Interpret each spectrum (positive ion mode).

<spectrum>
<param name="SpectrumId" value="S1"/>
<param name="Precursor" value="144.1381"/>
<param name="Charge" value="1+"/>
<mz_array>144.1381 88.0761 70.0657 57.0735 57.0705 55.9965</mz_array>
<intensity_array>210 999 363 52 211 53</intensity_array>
<label>"precursor" "C4H10NO+ (loss of C4H8)" "C4H8N+ (loss of C4H10O)" "" "C4H9+ (loss of C4H9NO)" ""</label>
</spectrum>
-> Likely formula C8H17NO ([M+H]+, ion C8H18NO+). It comes off at 17.5 min.

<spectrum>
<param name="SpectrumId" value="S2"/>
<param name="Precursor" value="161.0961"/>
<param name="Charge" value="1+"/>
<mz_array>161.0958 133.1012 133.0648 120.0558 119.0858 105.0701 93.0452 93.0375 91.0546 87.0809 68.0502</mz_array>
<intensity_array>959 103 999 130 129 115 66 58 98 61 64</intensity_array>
<label>"precursor" "C10H13+ (loss of CO)" "C9H9O+ (loss of C2H4)" "" "C9H11+ (loss of C2H2O)" "C8H9+ (loss of C3H4O)" "" "" "C7H7+ (loss of C4H6O)" "" ""</label>
</spectrum>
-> Ion formula C11H13O+; adduct and structure open. It comes off at 17.4 min.

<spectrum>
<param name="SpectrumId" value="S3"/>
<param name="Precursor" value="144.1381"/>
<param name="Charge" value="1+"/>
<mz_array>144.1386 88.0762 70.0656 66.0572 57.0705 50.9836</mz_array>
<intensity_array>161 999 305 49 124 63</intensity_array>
<label>"precursor" "C4H10NO+ (loss of C4H8)" "C4H8N+ (loss of C4H10O)" "" "C4H9+ (loss of C4H9NO)" ""</label>
</spectrum>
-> Likely formula C8H17NO ([M+H]+, ion C8H18NO+). It comes off at 17.3 min.

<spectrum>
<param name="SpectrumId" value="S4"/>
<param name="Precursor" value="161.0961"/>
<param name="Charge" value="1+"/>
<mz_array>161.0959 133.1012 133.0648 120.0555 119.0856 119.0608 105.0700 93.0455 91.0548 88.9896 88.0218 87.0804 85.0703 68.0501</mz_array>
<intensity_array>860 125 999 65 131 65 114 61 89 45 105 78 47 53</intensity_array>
<label>"precursor" "C10H13+ (loss of CO)" "C9H9O+ (loss of C2H4)" "" "C9H11+ (loss of C2H2O)" "" "C8H9+ (loss of C3H4O)" "" "C7H7+ (loss of C4H6O)" "" "" "" "" ""</label>
</spectrum>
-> Ion formula C11H13O+; adduct and structure open. It comes off at 17.5 min.

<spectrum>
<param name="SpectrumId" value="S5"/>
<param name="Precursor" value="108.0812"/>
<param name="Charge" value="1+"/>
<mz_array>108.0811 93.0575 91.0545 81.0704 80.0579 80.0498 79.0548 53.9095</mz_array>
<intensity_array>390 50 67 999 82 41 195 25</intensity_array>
<label>"precursor" "" "C7H7+ (loss of NH3)" "C6H9+ (loss of HCN)" "" "C5H6N+ (loss of C2H4)" "C6H7+ (loss of CH3N)" ""</label>
</spectrum>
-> Ion formula C7H10N+; adduct and structure open. It comes off at 17.5 min.

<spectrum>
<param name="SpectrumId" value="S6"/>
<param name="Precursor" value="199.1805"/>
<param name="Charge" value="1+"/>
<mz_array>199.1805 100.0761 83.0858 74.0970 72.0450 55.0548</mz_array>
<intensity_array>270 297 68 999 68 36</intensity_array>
<label>"precursor" "C5H10NO+ (loss of C6H13N)" "C6H11+ (loss of C5H12N2O)" "C4H12N+ (loss of C7H11NO)" "C3H6NO+ (loss of C8H17N)" ""</label>
</spectrum>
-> Likely formula C11H22N2O ([M+H]+, ion C11H23N2O+). Likely class: Organic carbonic acids and derivatives. It comes off at 17.3 min.
Chance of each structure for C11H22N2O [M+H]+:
3-cyclohexyl-1,1-diethylurea, CCN(CC)C(=O)NC1CCCCC1: 20%
something else: 80%

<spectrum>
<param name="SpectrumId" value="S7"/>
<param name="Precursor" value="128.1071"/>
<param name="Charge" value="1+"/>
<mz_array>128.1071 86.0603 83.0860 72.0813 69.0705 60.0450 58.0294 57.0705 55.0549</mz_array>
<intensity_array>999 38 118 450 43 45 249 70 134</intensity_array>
<label>"precursor" "C4H8NO+ (loss of C3H6)" "C6H11+ (loss of CH3NO)" "C4H10N+ (loss of C3H4O)" "C5H9+ (loss of C2H5NO)" "C2H6NO+ (loss of C5H8)" "C2H4NO+ (loss of C5H10)" "C4H9+ (loss of C3H5NO)" "C4H7+ (loss of C3H7NO)"</label>
</spectrum>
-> Ion formula C7H14NO+; adduct and structure open. It comes off at 17.3 min.

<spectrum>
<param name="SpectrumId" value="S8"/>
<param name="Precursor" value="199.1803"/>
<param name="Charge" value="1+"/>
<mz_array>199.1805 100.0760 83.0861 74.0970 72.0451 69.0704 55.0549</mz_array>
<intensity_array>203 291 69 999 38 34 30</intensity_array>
<label>"precursor" "C5H10NO+ (loss of C6H13N)" "C6H11+ (loss of C5H12N2O)" "C4H12N+ (loss of C7H11NO)" "" "" ""</label>
</spectrum>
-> Likely formula C11H22N2O ([M+H]+, ion C11H23N2O+). Likely class: Organic carbonic acids and derivatives. It comes off at 17.4 min.
Chance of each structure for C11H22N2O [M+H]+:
3-cyclohexyl-1,1-diethylurea, CCN(CC)C(=O)NC1CCCCC1: 20%
something else: 80%

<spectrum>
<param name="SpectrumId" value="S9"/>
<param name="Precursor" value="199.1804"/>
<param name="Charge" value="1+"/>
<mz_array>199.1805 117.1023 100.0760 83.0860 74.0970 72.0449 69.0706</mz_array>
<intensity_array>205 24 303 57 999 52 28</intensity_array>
<label>"precursor" "" "C5H10NO+ (loss of C6H13N)" "C6H11+ (loss of C5H12N2O)" "C4H12N+ (loss of C7H11NO)" "C3H6NO+ (loss of C8H17N)" ""</label>
</spectrum>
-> Likely formula C11H22N2O ([M+H]+, ion C11H23N2O+). Likely class: Organic carbonic acids and derivatives. It comes off at 17.2 min.
Chance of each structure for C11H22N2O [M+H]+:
3-cyclohexyl-1,1-diethylurea, CCN(CC)C(=O)NC1CCCCC1: 20%
something else: 80%

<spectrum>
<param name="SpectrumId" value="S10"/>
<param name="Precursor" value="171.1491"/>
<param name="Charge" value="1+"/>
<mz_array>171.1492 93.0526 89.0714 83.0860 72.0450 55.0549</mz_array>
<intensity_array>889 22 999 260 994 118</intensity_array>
<label>"precursor" "" "C3H9N2O+ (loss of C6H10)" "C6H11+ (loss of C3H8N2O)" "C3H6NO+ (loss of C6H13N)" "C4H7+ (loss of C5H12N2O)"</label>
</spectrum>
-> Likely formula C9H18N2O ([M+H]+, ion C9H19N2O+). It comes off at 17.3 min.
Chance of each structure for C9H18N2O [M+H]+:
3-Cyclohexyl-1,1-dimethylurea, CN(C)C(=O)NC1CCCCC1: 28%
something else: 72%

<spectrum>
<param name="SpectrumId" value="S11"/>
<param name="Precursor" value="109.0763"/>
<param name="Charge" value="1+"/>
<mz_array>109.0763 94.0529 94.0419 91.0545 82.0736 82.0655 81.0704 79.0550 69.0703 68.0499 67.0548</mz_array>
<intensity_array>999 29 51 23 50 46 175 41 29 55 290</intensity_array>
<label>"precursor" "" "" "" "" "C5H8N+ (loss of HCN)" "" "" "C5H9+ (loss of CN2)" "C4H6N+ (loss of C2H3N)" "C5H7+ (loss of CH2N2)"</label>
</spectrum>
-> Likely formula C6H8N2 ([M+H]+, ion C6H9N2+). Likely class: Diazines. It comes off at 17.4 min.
Chance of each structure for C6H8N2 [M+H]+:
2,5-dimethylpyrazine, Cc1cnc(C)cn1: 17%
2,6-dimethylpyrazine, Cc1cncc(C)n1: 15%
2,3-dimethylpyrazine, Cc1nccnc1C: 7%
something else: 61%

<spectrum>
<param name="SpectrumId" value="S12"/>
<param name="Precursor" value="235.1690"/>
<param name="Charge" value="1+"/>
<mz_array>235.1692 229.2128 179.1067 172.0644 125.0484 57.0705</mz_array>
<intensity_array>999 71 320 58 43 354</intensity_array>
<label>"precursor" "" "C11H15O2+ (loss of C4H8)" "" "" "C4H9+ (loss of C11H14O2)"</label>
</spectrum>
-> Likely formula C15H22O2 ([M+H]+, ion C15H23O2+). It comes off at 17.3 min.
Chance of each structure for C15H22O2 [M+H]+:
3,5-Ditert-butyl-4-hydroxybenzaldehyde, CC(C)(C)c1cc(C=O)cc(C(C)(C)C)c1O: 32%
3,5-Di-tert-butylsalicylaldehyde, CC(C)(C)c1cc(C=O)c(O)c(C(C)(C)C)c1: 4%
something else: 64%

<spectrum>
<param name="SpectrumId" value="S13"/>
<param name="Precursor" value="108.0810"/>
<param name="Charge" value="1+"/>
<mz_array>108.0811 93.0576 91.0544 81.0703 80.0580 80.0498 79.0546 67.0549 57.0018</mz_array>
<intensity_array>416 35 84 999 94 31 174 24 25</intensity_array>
<label>"precursor" "" "C7H7+ (loss of NH3)" "C6H9+ (loss of HCN)" "" "" "C6H7+ (loss of CH3N)" "" ""</label>
</spectrum>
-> Ion formula C7H10N+; adduct and structure open. It comes off at 17.4 min.

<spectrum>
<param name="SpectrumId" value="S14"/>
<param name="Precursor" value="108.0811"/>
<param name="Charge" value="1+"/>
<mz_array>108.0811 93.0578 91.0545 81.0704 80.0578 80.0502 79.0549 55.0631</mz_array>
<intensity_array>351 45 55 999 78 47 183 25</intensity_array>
<label>"precursor" "" "C7H7+ (loss of NH3)" "C6H9+ (loss of HCN)" "" "C5H6N+ (loss of C2H4)" "C6H7+ (loss of CH3N)" ""</label>
</spectrum>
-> Ion formula C7H10N+; adduct and structure open. It comes off at 17.3 min.

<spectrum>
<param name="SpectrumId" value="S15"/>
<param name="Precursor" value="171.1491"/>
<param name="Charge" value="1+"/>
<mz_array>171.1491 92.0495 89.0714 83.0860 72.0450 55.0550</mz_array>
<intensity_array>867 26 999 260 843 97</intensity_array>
<label>"precursor" "" "C3H9N2O+ (loss of C6H10)" "C6H11+ (loss of C3H8N2O)" "C3H6NO+ (loss of C6H13N)" "C4H7+ (loss of C5H12N2O)"</label>
</spectrum>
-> Likely formula C9H18N2O ([M+H]+, ion C9H19N2O+). It comes off at 17.5 min.
Chance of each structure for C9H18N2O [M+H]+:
3-Cyclohexyl-1,1-dimethylurea, CN(C)C(=O)NC1CCCCC1: 28%
something else: 72%

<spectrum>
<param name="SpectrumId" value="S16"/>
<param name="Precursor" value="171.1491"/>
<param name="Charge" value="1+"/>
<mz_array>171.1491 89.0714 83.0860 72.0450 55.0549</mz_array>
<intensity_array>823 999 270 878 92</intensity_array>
<label>"precursor" "C3H9N2O+ (loss of C6H10)" "C6H11+ (loss of C3H8N2O)" "C3H6NO+ (loss of C6H13N)" "C4H7+ (loss of C5H12N2O)"</label>
</spectrum>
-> Likely formula C9H18N2O ([M+H]+, ion C9H19N2O+). It comes off at 17.3 min.
Chance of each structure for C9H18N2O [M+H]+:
3-Cyclohexyl-1,1-dimethylurea, CN(C)C(=O)NC1CCCCC1: 28%
something else: 72%

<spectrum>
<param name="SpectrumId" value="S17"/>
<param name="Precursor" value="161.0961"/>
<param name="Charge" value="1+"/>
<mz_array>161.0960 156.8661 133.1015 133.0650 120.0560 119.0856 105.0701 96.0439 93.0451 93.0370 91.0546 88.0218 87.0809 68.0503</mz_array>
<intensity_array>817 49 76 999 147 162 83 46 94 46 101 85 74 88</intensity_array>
<label>"precursor" "" "C10H13+ (loss of CO)" "C9H9O+ (loss of C2H4)" "" "C9H11+ (loss of C2H2O)" "C8H9+ (loss of C3H4O)" "" "" "" "C7H7+ (loss of C4H6O)" "" "" ""</label>
</spectrum>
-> Ion formula C11H13O+; adduct and structure open. It comes off at 17.3 min.
Chance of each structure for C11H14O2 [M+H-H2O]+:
3-(4-ethylphenyl)propanoic Acid, CCc1ccc(CCC(=O)O)cc1: 12%
Ethyl 3-phenylpropionate, CCOC(=O)CCc1ccccc1: 6%
something else: 82%

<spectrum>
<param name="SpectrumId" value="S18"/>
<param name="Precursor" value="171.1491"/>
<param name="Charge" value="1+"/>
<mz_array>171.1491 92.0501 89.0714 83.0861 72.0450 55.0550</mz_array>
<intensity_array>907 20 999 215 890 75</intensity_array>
<label>"precursor" "" "C3H9N2O+ (loss of C6H10)" "C6H11+ (loss of C3H8N2O)" "C3H6NO+ (loss of C6H13N)" "C4H7+ (loss of C5H12N2O)"</label>
</spectrum>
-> Likely formula C9H18N2O ([M+H]+, ion C9H19N2O+). It comes off at 17.4 min.
Chance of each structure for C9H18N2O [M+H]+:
3-Cyclohexyl-1,1-dimethylurea, CN(C)C(=O)NC1CCCCC1: 28%
something else: 72%

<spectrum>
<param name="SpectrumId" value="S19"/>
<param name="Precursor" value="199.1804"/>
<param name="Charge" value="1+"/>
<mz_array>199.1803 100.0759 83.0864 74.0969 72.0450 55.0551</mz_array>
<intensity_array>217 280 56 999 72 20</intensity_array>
<label>"precursor" "C5H10NO+ (loss of C6H13N)" "C6H11+ (loss of C5H12N2O)" "C4H12N+ (loss of C7H11NO)" "C3H6NO+ (loss of C8H17N)" ""</label>
</spectrum>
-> Likely formula C11H22N2O ([M+H]+, ion C11H23N2O+). Likely class: Organic carbonic acids and derivatives. It comes off at 17.5 min.
Chance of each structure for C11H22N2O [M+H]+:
3-cyclohexyl-1,1-diethylurea, CCN(CC)C(=O)NC1CCCCC1: 20%
something else: 80%

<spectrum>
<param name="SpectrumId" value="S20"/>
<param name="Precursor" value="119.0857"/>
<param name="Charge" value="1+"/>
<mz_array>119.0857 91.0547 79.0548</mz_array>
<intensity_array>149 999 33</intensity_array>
<label>"precursor" "C7H7+ (loss of C2H4)" ""</label>
</spectrum>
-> Ion formula C9H11+; adduct and structure open. It comes off at 17.3 min.

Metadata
Acquired on: Q Exactive HF
Preparation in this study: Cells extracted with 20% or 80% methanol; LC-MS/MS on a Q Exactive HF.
Sample: run type: pooled QC
Dataset: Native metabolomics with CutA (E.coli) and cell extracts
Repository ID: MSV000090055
